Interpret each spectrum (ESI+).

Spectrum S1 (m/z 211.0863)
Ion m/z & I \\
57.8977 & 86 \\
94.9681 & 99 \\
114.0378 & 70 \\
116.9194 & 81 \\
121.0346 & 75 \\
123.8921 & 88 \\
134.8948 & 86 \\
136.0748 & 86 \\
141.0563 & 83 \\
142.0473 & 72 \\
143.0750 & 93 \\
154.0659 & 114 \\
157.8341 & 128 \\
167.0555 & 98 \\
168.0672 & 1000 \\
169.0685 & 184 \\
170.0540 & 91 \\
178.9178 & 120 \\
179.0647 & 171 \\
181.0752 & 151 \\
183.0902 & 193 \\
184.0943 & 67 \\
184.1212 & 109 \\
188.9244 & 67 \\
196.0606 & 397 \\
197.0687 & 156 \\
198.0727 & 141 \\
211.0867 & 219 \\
Ion C13H11N2O+, likely [M+H]+ of C13H10N2O; structure open. (p = 0.99). tR 1.0 min.
Possible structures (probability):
  Pyocyanin, C[n+]1c2ccccc2nc2c([O-])cccc21 as [M+H]+: 21%
  C[n+]1c2ccccc2nc2cc(O)ccc21 as [M]+: 10%
  1-Methoxyphenazine, COc1cccc2nc3ccccc3nc12 as [M+H]+: 8%
  other: 61%
Annotated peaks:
  211.0867 C13H11N2O+ (precursor)
  183.0902 C12H11N2+ loss of CO
  181.0752 C12H9N2+ loss of CH2O
  168.0672 C11H8N2+•
  154.0659 C11H8N+ loss of C2H3NO

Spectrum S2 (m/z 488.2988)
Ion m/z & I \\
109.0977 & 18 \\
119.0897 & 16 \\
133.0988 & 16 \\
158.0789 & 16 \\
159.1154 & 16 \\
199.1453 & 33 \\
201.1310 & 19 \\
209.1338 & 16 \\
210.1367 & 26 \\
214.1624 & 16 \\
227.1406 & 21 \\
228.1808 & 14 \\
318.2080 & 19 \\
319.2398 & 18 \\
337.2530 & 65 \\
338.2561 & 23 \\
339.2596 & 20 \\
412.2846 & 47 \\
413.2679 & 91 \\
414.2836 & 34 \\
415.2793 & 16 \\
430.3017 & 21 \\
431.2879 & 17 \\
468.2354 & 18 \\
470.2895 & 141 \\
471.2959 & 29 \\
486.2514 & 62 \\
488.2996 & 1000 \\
[M+Na]+ of C26H43NO6: glycocholic acid, CC(CCC(=O)NCC(=O)O)C1CCC2C3C(O)CC4CC(O)CCC4(C)C3CC(O)C12C, or an isomer much like it. Class: Steroids and steroid derivatives. (p = 0.94). tR 5.1 min.
Possible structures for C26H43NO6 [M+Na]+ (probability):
  glycocholic acid, CC(CCC(=O)NCC(=O)O)C1CCC2C3C(O)CC4CC(O)CCC4(C)C3CC(O)C12C: 44%
  CC(CCC(=O)NCC(=O)O)C1CCC2C3(O)CCC4CC(O)CCC4(C)C3CC(O)C12C: 9%
  CC(CCC(=O)NCC(=O)O)C1CCC2C3CC(O)C4CC(O)CCC4(C)C3CC(O)C12C: 3%
  other: 44%
Annotated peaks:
  488.2996 C26H43NNaO6+ (precursor)
  470.2895 C26H41NNaO5+ loss of H2O
  430.3017 C25H43NaO4+•
  415.2793 C24H40NaO4+ loss of C2H3NO2
  337.2530 C24H33O+
  318.2080 C19H28NO3+
  227.1406 C14H20NaO+
  209.1338 C16H17+
  158.0789 C5H13NNaO3+

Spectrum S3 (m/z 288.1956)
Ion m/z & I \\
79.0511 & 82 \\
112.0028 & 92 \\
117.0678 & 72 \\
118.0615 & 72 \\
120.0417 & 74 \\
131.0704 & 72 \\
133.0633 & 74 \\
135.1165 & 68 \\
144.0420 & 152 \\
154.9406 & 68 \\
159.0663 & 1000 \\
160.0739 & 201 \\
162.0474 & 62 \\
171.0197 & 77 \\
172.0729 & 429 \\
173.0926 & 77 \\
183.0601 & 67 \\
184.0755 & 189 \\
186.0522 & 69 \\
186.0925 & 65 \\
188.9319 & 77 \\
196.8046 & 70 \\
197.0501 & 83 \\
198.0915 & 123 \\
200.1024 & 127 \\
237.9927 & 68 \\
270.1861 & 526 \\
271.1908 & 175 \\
The ion is C18H26NO2+. Class: Quinolines and derivatives. (p = 0.97). tR 5.3 min.
Annotated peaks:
  270.1861 C18H24NO+ loss of H2O
  186.0925 C12H12NO+
  159.0663 C10H9NO+•
  135.1165 C10H15+
  133.0633 C9H9O+

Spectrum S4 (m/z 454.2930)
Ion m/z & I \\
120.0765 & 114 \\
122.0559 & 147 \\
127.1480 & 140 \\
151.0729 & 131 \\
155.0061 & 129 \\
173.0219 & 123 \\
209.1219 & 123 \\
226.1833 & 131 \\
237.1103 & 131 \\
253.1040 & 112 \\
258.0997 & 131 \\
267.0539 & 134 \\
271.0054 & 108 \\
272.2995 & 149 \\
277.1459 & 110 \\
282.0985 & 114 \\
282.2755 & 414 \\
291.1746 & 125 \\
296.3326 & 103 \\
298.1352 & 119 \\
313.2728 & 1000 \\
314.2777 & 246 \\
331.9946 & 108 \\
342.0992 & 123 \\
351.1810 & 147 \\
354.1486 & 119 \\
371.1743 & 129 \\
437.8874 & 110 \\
Level 3: LPE 16:0 | C21H44NO7P | [M+H]+. tR 6.8 min.
Annotated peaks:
  313.2728 C19H37O3+
  296.3326 C20H42N+
  237.1103 C13H17O4+
  127.1480 C9H19+

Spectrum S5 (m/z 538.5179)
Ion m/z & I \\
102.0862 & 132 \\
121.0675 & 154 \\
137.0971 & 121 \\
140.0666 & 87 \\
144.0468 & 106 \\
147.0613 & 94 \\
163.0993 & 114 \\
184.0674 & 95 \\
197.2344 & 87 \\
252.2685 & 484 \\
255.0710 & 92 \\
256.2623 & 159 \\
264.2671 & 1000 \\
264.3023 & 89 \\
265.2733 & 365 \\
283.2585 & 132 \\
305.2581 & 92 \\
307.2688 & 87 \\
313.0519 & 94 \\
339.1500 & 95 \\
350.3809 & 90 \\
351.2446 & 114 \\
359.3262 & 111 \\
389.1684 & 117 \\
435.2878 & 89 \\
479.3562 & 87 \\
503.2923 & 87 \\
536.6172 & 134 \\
Level 3: Cer 18:1;O2/16:0 | C34H67NO3 | [M+H]+. tR 8.5 min.
Annotated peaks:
  264.2671 C18H34N+
  256.2623 C16H34NO+
  252.2685 C17H34N+
  137.0971 C9H13O+

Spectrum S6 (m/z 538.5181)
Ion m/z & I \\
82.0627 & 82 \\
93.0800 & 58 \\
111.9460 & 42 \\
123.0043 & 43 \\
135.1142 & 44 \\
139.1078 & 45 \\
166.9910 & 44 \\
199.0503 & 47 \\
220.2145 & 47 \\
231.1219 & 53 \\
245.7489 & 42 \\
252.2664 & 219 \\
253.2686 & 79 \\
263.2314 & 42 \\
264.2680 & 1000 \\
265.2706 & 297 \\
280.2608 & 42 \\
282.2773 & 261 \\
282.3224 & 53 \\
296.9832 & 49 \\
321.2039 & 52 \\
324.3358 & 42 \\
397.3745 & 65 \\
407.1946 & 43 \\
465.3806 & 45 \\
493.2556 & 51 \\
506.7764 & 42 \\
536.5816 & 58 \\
[M+H]+ of Cer 18:1;O2/16:0, C34H67NO3 (rule-based lipid annotation). tR 8.8 min.
Annotated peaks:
  282.2773 C18H36NO+
  264.2680 C18H34N+
  252.2664 C17H34N+

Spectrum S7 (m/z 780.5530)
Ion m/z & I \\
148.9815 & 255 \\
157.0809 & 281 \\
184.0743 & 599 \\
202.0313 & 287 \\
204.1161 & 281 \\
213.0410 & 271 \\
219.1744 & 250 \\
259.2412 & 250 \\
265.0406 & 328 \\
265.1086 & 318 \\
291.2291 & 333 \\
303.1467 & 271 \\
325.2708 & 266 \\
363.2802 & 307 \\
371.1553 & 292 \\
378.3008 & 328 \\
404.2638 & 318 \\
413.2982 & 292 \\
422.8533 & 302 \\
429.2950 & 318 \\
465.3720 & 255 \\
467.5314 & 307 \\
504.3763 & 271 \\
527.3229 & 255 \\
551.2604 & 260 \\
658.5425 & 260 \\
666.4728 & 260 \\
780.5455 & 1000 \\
PC 36:5, C44H78NO8P, [M+H]+; phosphatidylcholine by its class-specific fragments. tR 8.8 min.
Annotated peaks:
  780.5455 C44H79NO8P+ (precursor)
  658.5425 C41H72NO5+
  504.3763 C31H52O5+•
  429.2950 C20H46O7P+
  378.3008 C23H40NO3+
  325.2708 C20H37O3+
  303.1467 C17H21NO4+•
  291.2291 C19H31O2+
  259.2412 C19H31+
  219.1744 C15H23O+

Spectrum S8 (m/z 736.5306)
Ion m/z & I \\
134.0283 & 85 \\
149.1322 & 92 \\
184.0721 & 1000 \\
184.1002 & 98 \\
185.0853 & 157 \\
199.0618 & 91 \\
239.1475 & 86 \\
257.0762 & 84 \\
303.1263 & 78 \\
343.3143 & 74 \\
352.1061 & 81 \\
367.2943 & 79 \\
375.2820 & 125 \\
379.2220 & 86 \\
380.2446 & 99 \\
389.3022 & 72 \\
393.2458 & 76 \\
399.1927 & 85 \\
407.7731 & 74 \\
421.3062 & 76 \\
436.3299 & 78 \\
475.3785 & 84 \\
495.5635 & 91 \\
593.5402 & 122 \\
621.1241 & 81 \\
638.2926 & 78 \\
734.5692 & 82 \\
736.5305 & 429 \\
ether phosphatidylcholine; PC O-34:6; C42H74NO7P; [M+H]+. tR 8.9 min.
Annotated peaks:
  736.5305 C42H75NO7P+ (precursor)
  475.3785 C30H51O4+
  421.3062 C22H46O5P+
  389.3022 C25H41O3+
  379.2220 C18H36O6P+
  367.2943 C19H44O4P+
  257.0762 C8H18O7P+
  184.0721 C5H15NO4P+
  149.1322 C11H17+

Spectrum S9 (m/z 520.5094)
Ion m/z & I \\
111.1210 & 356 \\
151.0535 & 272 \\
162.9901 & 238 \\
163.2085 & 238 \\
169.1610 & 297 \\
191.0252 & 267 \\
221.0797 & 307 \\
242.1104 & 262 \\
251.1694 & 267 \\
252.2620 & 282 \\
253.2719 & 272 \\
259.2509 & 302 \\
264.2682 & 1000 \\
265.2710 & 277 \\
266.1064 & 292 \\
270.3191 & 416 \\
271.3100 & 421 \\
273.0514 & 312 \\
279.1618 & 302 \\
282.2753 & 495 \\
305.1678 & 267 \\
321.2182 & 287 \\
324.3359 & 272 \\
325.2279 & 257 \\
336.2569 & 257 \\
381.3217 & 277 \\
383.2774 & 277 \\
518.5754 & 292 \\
ceramide; Cer 18:1;O2/16:0; C34H67NO3; [M+H-H2O]+. tR 9.0 min.
Annotated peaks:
  264.2682 C18H34N+

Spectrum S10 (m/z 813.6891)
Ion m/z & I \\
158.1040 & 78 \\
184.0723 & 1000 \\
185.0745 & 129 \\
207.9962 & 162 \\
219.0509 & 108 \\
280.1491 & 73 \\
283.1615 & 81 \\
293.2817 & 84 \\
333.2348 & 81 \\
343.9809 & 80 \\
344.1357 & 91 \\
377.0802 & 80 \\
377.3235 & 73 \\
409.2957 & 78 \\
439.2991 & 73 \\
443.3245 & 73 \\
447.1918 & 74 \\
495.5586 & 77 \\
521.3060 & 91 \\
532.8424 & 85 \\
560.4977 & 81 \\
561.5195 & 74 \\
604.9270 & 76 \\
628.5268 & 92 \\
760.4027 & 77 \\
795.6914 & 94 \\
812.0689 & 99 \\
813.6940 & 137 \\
SM 42:2;O2, C47H93N2O6P, [M+H]+; sphingomyelin by its class-specific fragments. tR 9.0 min.
Annotated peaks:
  495.5586 C33H71N2+
  293.2817 C20H37O+
  219.0509 C7H12N2O4P+
  184.0723 C5H15NO4P+

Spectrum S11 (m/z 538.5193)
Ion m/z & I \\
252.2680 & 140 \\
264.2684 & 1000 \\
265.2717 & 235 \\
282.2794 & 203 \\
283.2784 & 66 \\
[M+H]+ of Cer 18:1;O2/16:0, C34H67NO3 (rule-based lipid annotation). tR 9.3 min.
Annotated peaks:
  282.2794 C18H36NO+
  264.2684 C18H34N+
  252.2680 C17H34N+

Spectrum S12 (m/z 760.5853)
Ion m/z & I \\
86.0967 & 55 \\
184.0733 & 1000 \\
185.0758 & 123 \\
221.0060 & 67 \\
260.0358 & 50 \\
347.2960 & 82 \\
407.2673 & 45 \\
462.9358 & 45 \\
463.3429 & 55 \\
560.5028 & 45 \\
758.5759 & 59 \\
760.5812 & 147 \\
PC 34:1, C42H82NO8P, [M+H]+; phosphatidylcholine by its class-specific fragments. Sum composition; the individual chains are not resolved. tR 9.4 min.
Annotated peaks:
  560.5028 C36H66NO3+
  407.2673 C24H40O3P+
  347.2960 C23H39O2+
  184.0733 C5H15NO4P+
  86.0967 C5H12N+

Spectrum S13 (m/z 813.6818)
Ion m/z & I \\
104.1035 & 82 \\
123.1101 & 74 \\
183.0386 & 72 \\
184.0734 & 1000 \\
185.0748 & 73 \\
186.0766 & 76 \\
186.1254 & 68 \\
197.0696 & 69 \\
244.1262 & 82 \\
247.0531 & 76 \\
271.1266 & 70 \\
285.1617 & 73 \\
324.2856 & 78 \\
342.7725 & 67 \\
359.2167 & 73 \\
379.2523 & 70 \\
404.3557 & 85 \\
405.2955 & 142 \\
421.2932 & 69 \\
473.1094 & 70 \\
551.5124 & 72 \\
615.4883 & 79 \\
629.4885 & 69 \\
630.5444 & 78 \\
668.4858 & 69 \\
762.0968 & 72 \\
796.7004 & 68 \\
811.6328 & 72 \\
Level 3: SM 42:2;O2 | C47H93N2O6P | [M+H]+. tR 9.5 min.
Annotated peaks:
  629.4885 C36H70O6P+
  615.4883 C34H68N2O5P+
  551.5124 C34H67N2O3+
  184.0734 C5H15NO4P+

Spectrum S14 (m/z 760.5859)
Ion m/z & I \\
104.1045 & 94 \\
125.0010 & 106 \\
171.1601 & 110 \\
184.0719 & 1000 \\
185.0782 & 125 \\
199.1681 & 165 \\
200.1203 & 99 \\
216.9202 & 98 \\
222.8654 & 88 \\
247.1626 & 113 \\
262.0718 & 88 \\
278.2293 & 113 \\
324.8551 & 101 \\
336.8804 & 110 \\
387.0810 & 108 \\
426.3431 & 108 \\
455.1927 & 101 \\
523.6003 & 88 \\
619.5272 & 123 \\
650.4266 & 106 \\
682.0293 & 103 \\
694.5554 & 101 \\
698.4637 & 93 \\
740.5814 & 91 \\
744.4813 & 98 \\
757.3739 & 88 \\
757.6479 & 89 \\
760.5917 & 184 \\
Lipid: PC 34:1 (C42H82NO8P, [M+H]+). tR 13.1 min.
Annotated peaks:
  760.5917 C42H83NO8P+ (precursor)
  619.5272 C39H71O5+
  199.1681 C12H23O2+
  184.0719 C5H15NO4P+

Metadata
Species: Pseudomonas aeruginosa
Instrument: maXis
Study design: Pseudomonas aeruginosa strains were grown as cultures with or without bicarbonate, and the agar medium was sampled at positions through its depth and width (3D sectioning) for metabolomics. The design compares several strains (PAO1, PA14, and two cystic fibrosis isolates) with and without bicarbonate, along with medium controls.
Run details: strain: PAO1; treatment: bicarbonate
Data set: Bicarbonate and Pseudomonas 3D
Keywords: 3D Microbial culture
Accession: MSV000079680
